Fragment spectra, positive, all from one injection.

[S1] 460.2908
125.0963 ... 14 [C8H13O+]
170.1176 ... 31 [C9H16NO2+]
184.1333 ... 44 [C10H18NO2+]
198.1490 ... 16 [C11H20NO2+]
208.1332 ... 16 [C12H18NO2+]
227.1276 ... 17 [C12H19O4+]
240.1593 ... 26 [C13H22NO3+]
276.1804 ... 17 [C13H26NO5+ (C10H16O3 lost)]
280.1729 ... 20
349.2350 ... 14
368.2432 ... 21 [C20H34NO5+ (C3H8O3 lost)]
378.2277 ... 15 [C21H32NO5+ (C2H10O3 lost)]
410.2537 ... 77 [C22H36NO6+ (CH6O2 lost)]
442.2798 ... 100 [C23H40NO7+ (H2O lost)]
Formula C23H41NO8 ([M+H]+), rings plus double bonds: 4. No structure assigned. RT 432 s.

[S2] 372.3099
140.1434 ... 7 [C9H18N+]
158.1539 ... 100 [C9H20NO+]
226.1803 ... 4 [C13H24NO2+ (C8H18O2 lost)]
258.2063 ... 12 [C14H28NO3+ (C7H14O lost)]
372.3099 ... 11 [C21H42NO4+ precursor]
The ion is C21H42NO4+. Likely class: Fatty Acyls. RT 435 s.

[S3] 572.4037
103.0758 ... 15 [C5H11O2+]
117.0913 ... 11 [C6H13O2+]
131.0704 ... 100 [C6H11O3+]
189.1120 ... 6 [C9H17O4+]
C27H58NO11+; most likely C27H54O11 as [M+NH4]+. No structure assigned. Likely class: Organooxygen compounds. RT 435 s.
Candidates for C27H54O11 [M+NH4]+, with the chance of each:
CC(O)COC(C)COC(C)COC(C)COC(C)COC(C)COC(C)COC(C)COC(C)C(=O)O (in silico) (21%)
CC(O)COC(C)COC(C)COC(C)C(=O)OC(C)COC(C)COC(C)COC(C)COC(C)CO (6%)
CC(O)COC(C)COC(C)COC(C)COC(C)COC(C)COC(C)COC(C)COCCC(=O)O (4%)
other (69%)

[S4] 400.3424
88.1127 ... 4 [C5H14N+]
130.1228 ... 7 [C7H16NO+]
180.1383 ... 5 [C11H18NO+]
198.1490 ... 5 [C11H20NO2+]
200.2010 ... 100 [C12H26NO+]
214.2166 ... 8 [C13H28NO+ (C10H18O3 lost)]
268.2271 ... 8 [C16H30NO2+ (C7H16O2 lost)]
286.2377 ... 42 [C16H32NO3+ (C7H14O lost)]
295.2271 ... 4
400.3423 ... 31 [C23H46NO4+ precursor]
The ion is C23H46NO4+. RT 440 s.

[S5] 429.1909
81.0706 ... 11 [C6H9+]
99.0809 ... 9 [C6H11O+]
109.1016 ... 9 [C8H13+]
133.1015 ... 9 [C10H13+]
137.0962 ... 11 [C9H13O+]
151.1119 ... 18 [C10H15O+]
251.1253 ... 73 [C12H20NaO4+ (C7H14O3S lost)]
307.2271 ... 9
309.2418 ... 11 [C17H34NaO3+ (C2O4S lost)]
315.0875 ... 32 [C12H20NaO6S+ (C7H14O lost)]
329.2086 ... 21
331.2241 ... 33 [C19H32NaO3+ (H2O4S lost)]
347.2195 ... 100 [C19H32NaO4+ (H2O3S lost)]
349.2349 ... 46 [C19H34NaO4+ (SO3 lost)]
C19H34NaO7S+; most likely C19H34O7S as [M+Na]+. No structure assigned. RT 441 s.

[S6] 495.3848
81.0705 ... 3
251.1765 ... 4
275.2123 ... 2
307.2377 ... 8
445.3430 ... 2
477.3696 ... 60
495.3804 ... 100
Unassigned. RT 446 s.

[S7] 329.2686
81.0705 ... 36 [C6H9+]
93.0704 ... 10 [C7H9+]
95.0860 ... 45 [C7H11+]
107.0859 ... 10 [C8H11+]
109.1015 ... 29 [C8H13+]
121.1015 ... 15 [C9H13+]
123.1171 ... 16 [C9H15+]
135.1170 ... 14 [C10H15+ (C9H22O4 lost)]
137.1326 ... 9 [C10H17+ (C9H20O4 lost)]
147.1169 ... 10 [C11H15+ (C8H22O4 lost)]
243.2110 ... 13 [C18H27+ (CH10O4 lost)]
261.2213 ... 29 [C18H29O+ (CH8O3 lost)]
279.2318 ... 100 [C18H31O2+ (CH6O2 lost)]
297.2424 ... 14
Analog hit: 8-hydroxy-8-(3-octyloxiran-2-yl)octanoic acid | CCCCCCCCC1OC1C(O)CCCCCCC(=O)O | [M+H]+ | delta +14.0157 | +CH2. So [M+H]+ of C19H36O4. The link is tentative. RT 447 s.

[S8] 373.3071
115.0869 ... 100 [C5H11N2O+]
116.0709 ... 9 [C5H10NO2+]
308.2582 ... 10 [C19H34NO2+ (CH7NO2 lost)]
337.2849 ... 25 [C20H37N2O2+ (2 H2O lost)]
355.2970 ... 18 [C20H39N2O3+ (H2O lost)]
373.3085 ... 6 [C20H41N2O4+ precursor]
C20H41N2O4+; most likely C20H40N2O4 as [M+H]+. No structure assigned. Likely class: Carboxylic acids and derivatives. RT 460 s.

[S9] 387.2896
81.0705 ... 16 [C6H9+]
115.0757 ... 19 [C6H11O2+]
133.1012 ... 16 [C10H13+]
135.1169 ... 15 [C10H15+]
145.1012 ... 15 [C11H13+]
147.1169 ... 27 [C11H15+]
159.1169 ... 39 [C12H15+]
161.1325 ... 31 [C12H17+]
173.1325 ... 18 [C13H17+]
213.1637 ... 17 [C16H21+ (C9H18O3 lost)]
319.2421 ... 16 [C24H31+ (CH8O3 lost)]
337.2525 ... 31 [C24H33O+ (CH6O2 lost)]
369.2790 ... 100 [C25H37O2+ (H2O lost)]
387.2907 ... 24 [C25H39O3+ precursor]
The ion is C25H39O3+. Likely class: Steroids and steroid derivatives. RT 469 s.

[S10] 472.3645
95.0861 ... 28 [C7H11+]
109.1016 ... 22 [C8H13+]
130.1229 ... 93 [C7H16NO+]
138.1278 ... 32 [C9H16N+]
172.1333 ... 64 [C9H18NO2+]
173.1182 ... 16 [C9H17O3+]
187.1338 ... 16 [C10H19O3+]
209.1902 ... 21 [C14H25O+]
268.2272 ... 24 [C16H30NO2+]
286.2380 ... 17 [C16H32NO3+ (C10H18O3 lost)]
356.2803 ... 20 [C20H38NO4+ (C6H12O2 lost)]
436.3414 ... 19 [C26H46NO4+ (2 H2O lost)]
454.3530 ... 53 [C26H48NO5+ (H2O lost)]
472.3655 ... 100 [C26H50NO6+ precursor]
Best formula C26H49NO6 as [M+H]+; not identified further. RT 471 s.

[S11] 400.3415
130.1228 ... 14 [C7H16NO+]
168.1748 ... 4 [C11H22N+]
180.1384 ... 5 [C11H18NO+]
186.1853 ... 100 [C11H24NO+]
198.1490 ... 6 [C11H20NO2+]
200.2010 ... 6 [C12H26NO+]
254.2114 ... 8 [C15H28NO2+ (C8H18O2 lost)]
286.2375 ... 51 [C16H32NO3+ (C7H14O lost)]
382.3313 ... 5 [C23H44NO3+ (H2O lost)]
400.3423 ... 25 [C23H46NO4+ precursor]
The ion is C23H46NO4+. RT 478 s.

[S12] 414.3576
81.0705 ... 6 [C6H9+]
88.1127 ... 7 [C5H14N+]
95.0861 ... 8 [C7H11+]
114.1281 ... 25 [C7H16N+]
130.1228 ... 6 [C7H16NO+]
170.1906 ... 21 [C11H24N+]
173.1178 ... 8 [C9H17O3+]
184.2058 ... 7 [C12H26N+]
200.2010 ... 73 [C12H26NO+]
214.2167 ... 29 [C13H28NO+]
277.2161 ... 7
300.2532 ... 22 [C17H34NO3+ (C7H14O lost)]
396.3474 ... 41 [C24H46NO3+ (H2O lost)]
414.3585 ... 100 [C24H48NO4+ precursor]
The ion is C24H48NO4+. RT 479 s.

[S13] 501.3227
95.0861 ... 43 [C7H11+]
107.0859 ... 38 [C8H11+]
109.1017 ... 47 [C8H13+]
135.1171 ... 32 [C10H15+]
145.1014 ... 36 [C11H13+]
149.0962 ... 100 [C10H13O+]
159.1169 ... 36 [C12H15+]
175.1485 ... 71 [C13H19+]
185.1325 ... 54 [C14H17+]
187.1484 ... 46 [C14H19+]
419.2950 ... 39 [C29H39O2+ (CH6O4 lost)]
437.3057 ... 57 [C29H41O3+ (CH2O2 + H2O lost)]
455.3157 ... 96 [C29H43O4+ (CH2O2 lost)]
483.3097 ... 73 [C30H43O5+ (H2O lost)]
C30H45O6+; most likely C30H44O6 as [M+H]+. No structure assigned. RT 481 s.
Candidates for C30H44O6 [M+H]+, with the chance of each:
Diospyric acid a, C=C1CCC2(C(=O)O)CCC3(C)C(=CCC4C5(C)CCC(O)C(C)(C(=O)O)C5CCC43C)C2C1(C)O (7%)
CC1=C(C)C2C3=CCC4C5(C)CC(O)C(O)C(C)(C(=O)O)C5CCC4(C)C3(C)CCC2C(C(=O)O)C1 (3%)
other (90%)

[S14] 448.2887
105.0703 ... 54 [C8H9+]
234.1853 ... 76 [C15H24NO+]
262.1804 ... 27
267.1742 ... 16
285.1850 ... 56 [C19H25O2+ (C3H17NO6 lost)]
295.1692 ... 22
303.1954 ... 69 [C19H27O3+ (C3H15NO5 lost)]
313.1799 ... 69
321.2057 ... 18 [C19H29O4+ (C3H13NO4 lost)]
331.1904 ... 100 [C20H27O4+ (C2H15NO4 lost)]
349.2011 ... 99 [C20H29O5+ (C2H13NO3 lost)]
363.2167 ... 24 [C21H31O5+ (CH11NO3 lost)]
367.2115 ... 95 [C20H31O6+ (C2H11NO2 lost)]
399.2379 ... 40 [C21H35O7+ (CH7NO lost)]
The ion is C22H42NO8+. RT 482 s.

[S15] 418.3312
105.0703 ... 20 [C8H9+]
218.1905 ... 100 [C15H24N+]
304.2268 ... 7 [C19H30NO2+ (C7H14O lost)]
333.2059 ... 9
351.2166 ... 4
365.2327 ... 5
418.3334 ... 31 [C26H44NO3+ precursor]
The ion is C26H44NO3+. RT 484 s.

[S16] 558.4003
81.0704 ... 15 [C6H9+]
95.0860 ... 16 [C7H11+]
109.1015 ... 17 [C8H13+]
173.1176 ... 15 [C9H17O3+]
184.1331 ... 25 [C10H18NO2+]
192.1385 ... 21 [C12H18NO+]
216.1596 ... 46 [C11H22NO3+]
224.1647 ... 27 [C13H22NO2+]
258.1704 ... 16 [C13H24NO4+]
354.2645 ... 19 [C20H36NO4+]
396.2742 ... 21 [C22H38NO5+ (C8H18O3 lost)]
471.3481 ... 15
540.3904 ... 100 [C30H54NO7+ (H2O lost)]
558.3978 ... 73 [C30H56NO8+ precursor]
Level 4: C30H55NO8 | [M+H]+. RT 484 s.

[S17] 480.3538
84.0450 ... 13 [C4H6NO+]
86.0606 ... 21 [C4H8NO+]
97.0289 ... 15 [C5H5O2+]
186.0763 ... 13 [C8H12NO4+]
188.0917 ... 12 [C8H14NO4+]
204.0866 ... 10 [C8H14NO5+]
206.1023 ... 83 [C8H16NO5+]
324.2895 ... 13
342.3004 ... 26 [C20H40NO3+ (C4H10O5 lost)]
384.3110 ... 9 [C22H42NO4+ (C2H8O4 lost)]
426.3213 ... 17 [C24H44NO5+ (3 H2O lost)]
444.3320 ... 48 [C24H46NO6+ (2 H2O lost)]
462.3424 ... 100 [C24H48NO7+ (H2O lost)]
480.3544 ... 54 [C24H50NO8+ precursor]
C24H50NO8+; most likely C24H49NO8 as [M+H]+. No structure assigned. RT 487 s.

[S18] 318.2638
81.0705 ... 24 [C6H9+]
95.0860 ... 31 [C7H11+]
97.1016 ... 9 [C7H13+]
109.1015 ... 35 [C8H13+]
121.1014 ... 10 [C9H13+ (C8H23NO4 lost)]
123.1170 ... 17 [C9H15+ (C8H21NO4 lost)]
125.0962 ... 9 [C8H13O+ (C9H23NO3 lost)]
135.1168 ... 10 [C10H15+ (C7H21NO4 lost)]
138.0549 ... 36
215.1794 ... 21 [C16H23+ (CH13NO4 lost)]
233.1899 ... 25 [C16H25O+ (CH11NO3 lost)]
251.2004 ... 100 [C16H27O2+ (CH9NO2 lost)]
269.2109 ... 48 [C16H29O3+ (CH7NO lost)]
301.2372 ... 16 [C17H33O4+ (NH3 lost)]
C17H36NO4+; most likely C17H32O4 as [M+NH4]+. No structure assigned. Likely class: Fatty Acyls. RT 493 s.
Candidates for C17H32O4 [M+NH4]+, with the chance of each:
methyl 16-hydroxy-9-oxohexadecanoate, COC(=O)CCCCCCCC(=O)CCCCCCCO (35%)
methyl 16-hydroxy-8-oxohexadecanoate, COC(=O)CCCCCCC(=O)CCCCCCCCO (4%)
methyl 8-[3-(6-hydroxyhexyl)oxiran-2-yl]octanoate, COC(=O)CCCCCCCC1OC1CCCCCCO (4%)
other (57%)

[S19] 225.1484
81.0341 ... 100 [C5H5O+ (C8H16O2 lost)]
81.0705 ... 18 [C6H9+ (C7H12O3 lost)]
83.0497 ... 20 [C5H7O+ (C8H14O2 lost)]
83.0861 ... 49 [C6H11+ (C7H10O3 lost)]
91.0547 ... 21 [C7H7+ (C6H14O3 lost)]
95.0496 ... 45 [C6H7O+ (C7H14O2 lost)]
105.0702 ... 18 [C8H9+ (C5H12O3 lost)]
111.0807 ... 21 [C7H11O+ (C6H10O2 lost)]
119.0858 ... 19 [C9H11+ (C4H10O3 lost)]
131.0856 ... 16 [C10H11+ (C3H10O3 lost)]
147.1168 ... 23 [C11H15+ (C2H6O3 lost)]
157.1012 ... 28 [C12H13+ (CH8O3 lost)]
175.1118 ... 32 [C12H15O+ (CH6O2 lost)]
193.1224 ... 94 [C12H17O2+ (CH4O lost)]
C13H21O3+; most likely C13H20O3 as [M+H]+. No structure assigned. RT 494 s.
Candidates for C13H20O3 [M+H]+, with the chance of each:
methyl 8-(furan-2-yl)octanoate, COC(=O)CCCCCCCc1ccco1 (35%)
other (65%)

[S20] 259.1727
81.0705 ... 10 [C6H9+ (C8H18O2S lost)]
83.0861 ... 19 [C6H11+ (C8H16O2S lost)]
93.0704 ... 6 [C7H9+ (C7H18O2S lost)]
95.0860 ... 17 [C7H11+ (C7H16O2S lost)]
97.1017 ... 19 [C7H13+ (C7H14O2S lost)]
107.0859 ... 5 [C8H11+ (C6H16O2S lost)]
109.1015 ... 9 [C8H13+ (C6H14O2S lost)]
111.1171 ... 8 [C8H15+ (C6H12O2S lost)]
121.1012 ... 8 [C9H13+ (C5H14O2S lost)]
133.1012 ... 5 [C10H13+ (C4H14O2S lost)]
135.1170 ... 5 [C10H15+ (C4H12O2S lost)]
175.1479 ... 5 [C13H19+ (CH8O2S lost)]
231.1773 ... 6 [C13H27OS+ (CO lost)]
259.1726 ... 100 [C14H27O2S+ precursor]
The ion is C14H27O2S+. RT 497 s.

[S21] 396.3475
81.0705 ... 5 [C6H9+]
95.0860 ... 5 [C7H11+]
112.1125 ... 10 [C7H14N+]
121.1015 ... 5 [C9H13+]
126.1280 ... 9 [C8H16N+]
128.1436 ... 5 [C8H18N+]
139.1118 ... 4 [C9H15O+]
182.1905 ... 71 [C12H24N+]
196.2060 ... 6 [C13H26N+]
198.2217 ... 17 [C13H28N+ (C11H18O3 lost)]
277.2163 ... 11
282.2428 ... 12 [C17H32NO2+ (C7H14O lost)]
309.2426 ... 11 [C19H33O3+ (C5H13N lost)]
396.3472 ... 100 [C24H46NO3+ precursor]
Best ion formula, uncertain: C24H46NO3+. RT 505 s.

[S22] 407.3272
83.0861 ... 3 [C6H11+]
86.0970 ... 7 [C5H12N+]
97.1016 ... 14 [C7H13+]
107.0859 ... 7 [C8H11+]
125.0963 ... 18 [C8H13O+]
135.0805 ... 5 [C9H11O+]
136.1121 ... 6 [C9H14N+]
203.1277 ... 5
204.1745 ... 4 [C14H22N+]
206.1903 ... 42 [C14H24N+]
223.2168 ... 42 [C14H27N2+ (C10H16O3 lost)]
357.2899 ... 24 [C23H37N2O+ (CH6O2 lost)]
375.3005 ... 18 [C23H39N2O2+ (CH4O lost)]
407.3276 ... 100 [C24H43N2O3+ precursor]
Level 4: C24H42N2O3 | [M+H]+. RT 513 s.

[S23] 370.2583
85.0290 ... 12 [C4H5O2+]
109.1015 ... 8 [C8H13+]
125.0963 ... 5 [C8H13O+]
154.1227 ... 64 [C9H16NO+]
186.1489 ... 100 [C10H20NO2+ (C10H16O3 lost)]
322.2739 ... 5
338.2326 ... 12 [C19H32NO4+ (CH4O lost)]
352.2844 ... 10
370.2605 ... 8 [C20H36NO5+ precursor]
C20H36NO5+; most likely C20H35NO5 as [M+H]+. No structure assigned. RT 513 s.
Candidates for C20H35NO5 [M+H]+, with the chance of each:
COC(=O)CC1(CNC(=O)CCCCCCCCC(=O)O)CCCCC1 (in silico) (12%)
other (88%)

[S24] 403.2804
83.0861 ... 5 [C6H11+]
97.1017 ... 5 [C7H13+]
106.0503 ... 45 [C3H8NO3+]
116.0345 ... 15 [C4H6NO3+]
145.0608 ... 100 [C5H9N2O3+]
163.0714 ... 9 [C5H11N2O4+]
187.0715 ... 5 [C7H11N2O4+]
223.2056 ... 27 [C15H27O+ (C5H12N2O5 lost)]
252.2321 ... 15 [C16H30NO+ (C4H9NO5 lost)]
270.2427 ... 13 [C16H32NO2+ (C4H7NO4 lost)]
298.2375 ... 38 [C17H32NO3+ (C3H7NO3 lost)]
367.2593 ... 15 [C20H35N2O4+ (2 H2O lost)]
385.2699 ... 32 [C20H37N2O5+ (H2O lost)]
C20H39N2O6+; most likely C20H38N2O6 as [M+H]+. No structure assigned. Likely class: Carboxylic acids and derivatives. RT 516 s.
Candidates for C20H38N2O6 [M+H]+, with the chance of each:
CC(C)CCCCCCCCCC(O)CC(=O)NCC(=O)NC(CO)C(=O)O (in silico) (12%)
CCCCCCCCCCCCC(O)CC(=O)NCC(=O)NC(CO)C(=O)O (in silico) (6%)
other (82%)

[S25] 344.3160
81.0705 ... 11 [C6H9+]
93.0703 ... 7 [C7H9+]
95.0860 ... 13 [C7H11+]
109.1016 ... 9 [C8H13+]
276.2039 ... 11
278.2842 ... 18 [C19H36N+ (CH6O3 lost)]
288.2688 ... 7
290.2838 ... 7 [C20H36N+ (3 H2O lost)]
291.2315 ... 10
294.2142 ... 17
306.2789 ... 11
308.2946 ... 100 [C20H38NO+ (2 H2O lost)]
326.3050 ... 9 [C20H40NO2+ (H2O lost)]
327.3094 ... 7
C20H42NO3+; most likely C20H41NO3 as [M+H]+. No structure assigned. RT 517 s.

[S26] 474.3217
81.0705 ... 34 [C6H9+]
95.0860 ... 34 [C7H11+]
133.0648 ... 25 [C9H9O+]
148.0757 ... 27 [C9H10NO+]
157.0648 ... 20 [C11H9O+]
171.0801 ... 18 [C12H11O+]
379.2627 ... 35 [C26H35O2+ (C2H9NO3 lost)]
396.2896 ... 47 [C26H38NO2+ (C2H6O3 lost)]
397.2741 ... 18 [C26H37O3+ (C2H7NO2 lost)]
411.2883 ... 45 [C27H39O3+ (CH5NO2 lost)]
414.2985 ... 33
428.3160 ... 69 [C27H42NO3+ (CH2O2 lost)]
442.2964 ... 25 [C27H40NO4+ (CH4O lost)]
474.3206 ... 100 [C28H44NO5+ precursor]
Best ion formula, uncertain: C28H44NO5+. RT 525 s.

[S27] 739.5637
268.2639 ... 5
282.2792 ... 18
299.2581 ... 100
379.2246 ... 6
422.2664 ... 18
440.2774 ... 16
Unassigned. RT 525 s.

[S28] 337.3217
81.0705 ... 4 [C6H9+]
95.0860 ... 4 [C7H11+]
320.2949 ... 100 [C21H38NO+ (NH3 lost)]
337.3202 ... 18 [C21H41N2O+ precursor]
The ion is C21H41N2O+. RT 532 s.

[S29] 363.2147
95.0861 ... 2 [C7H11+]
109.1017 ... 2 [C8H13+]
131.0495 ... 2 [C9H7O+]
149.0597 ... 11 [C9H9O2+]
150.0631 ... 7
151.0755 ... 8 [C9H11O2+]
152.0788 ... 5
163.0752 ... 5 [C10H11O2+]
164.0787 ... 4
177.0909 ... 2 [C11H13O2+ (C8H19NaO3 lost)]
179.1429 ... 4 [C12H19O+ (C7H13NaO4 lost)]
345.2031 ... 3 [C19H30NaO4+ (H2O lost)]
346.2805 ... 4
363.2143 ... 100 [C19H32NaO5+ precursor]
The ion is C19H32NaO5+. Another ion of the same compound would help confirm this. RT 536 s.

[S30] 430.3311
79.0549 ... 3 [C6H7+]
81.0705 ... 4 [C6H9+]
93.0703 ... 3 [C7H9+]
95.0860 ... 4 [C7H11+]
105.0703 ... 32 [C8H9+]
120.0810 ... 6 [C8H10N+]
121.1013 ... 3 [C9H13+]
122.0965 ... 3 [C8H12N+]
133.0648 ... 4 [C9H9O+]
242.1905 ... 3 [C17H24N+ (C10H20O3 lost)]
277.2162 ... 7 [C18H29O2+ (C9H15NO lost)]
380.2953 ... 4 [C26H38NO+ (CH6O2 lost)]
412.3210 ... 41 [C27H42NO2+ (H2O lost)]
430.3317 ... 100 [C27H44NO3+ precursor]
The ion is C27H44NO3+. RT 537 s.

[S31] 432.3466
105.0702 ... 21 [C8H9+]
218.1903 ... 100 [C15H24N+]
232.2059 ... 11 [C16H26N+]
318.2425 ... 5 [C20H32NO2+ (C7H14O lost)]
432.3474 ... 25 [C27H46NO3+ precursor]
The ion is C27H46NO3+. RT 540 s.

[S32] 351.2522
81.0705 ... 13 [C6H9+]
91.0548 ... 9 [C7H7+]
93.0704 ... 17 [C7H9+]
95.0861 ... 13 [C7H11+]
99.0809 ... 21 [C6H11O+]
105.0703 ... 15 [C8H9+]
107.0860 ... 12 [C8H11+]
121.1015 ... 10 [C9H13+]
135.1170 ... 13 [C10H15+]
151.1117 ... 14 [C10H15O+]
161.1325 ... 13 [C12H17+ (C9H18O4 lost)]
179.1431 ... 25 [C12H19O+ (C9H16O3 lost)]
277.2162 ... 25 [C18H29O2+ (C3H6O2 lost)]
351.2521 ... 100 [C21H35O4+ precursor]
The ion is C21H35O4+. RT 542 s.

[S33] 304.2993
91.0547 ... 41 [C7H7+]
212.2372 ... 25 [C14H30N+ (C7H8 lost)]
304.2997 ... 100 [C21H38N+ precursor]
The ion is C21H38N+. Likely class: Benzene and substituted derivatives. RT 546 s.

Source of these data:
Species: Mus musculus
Instrument: Q Exactive
Study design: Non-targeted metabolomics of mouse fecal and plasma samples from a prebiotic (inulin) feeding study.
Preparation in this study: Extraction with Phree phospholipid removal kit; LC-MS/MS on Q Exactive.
Material: feces
Treatment: inulin prebiotic
Extract: Phree phospholipid removal kit
Dataset: Plasma and Fecal Samples
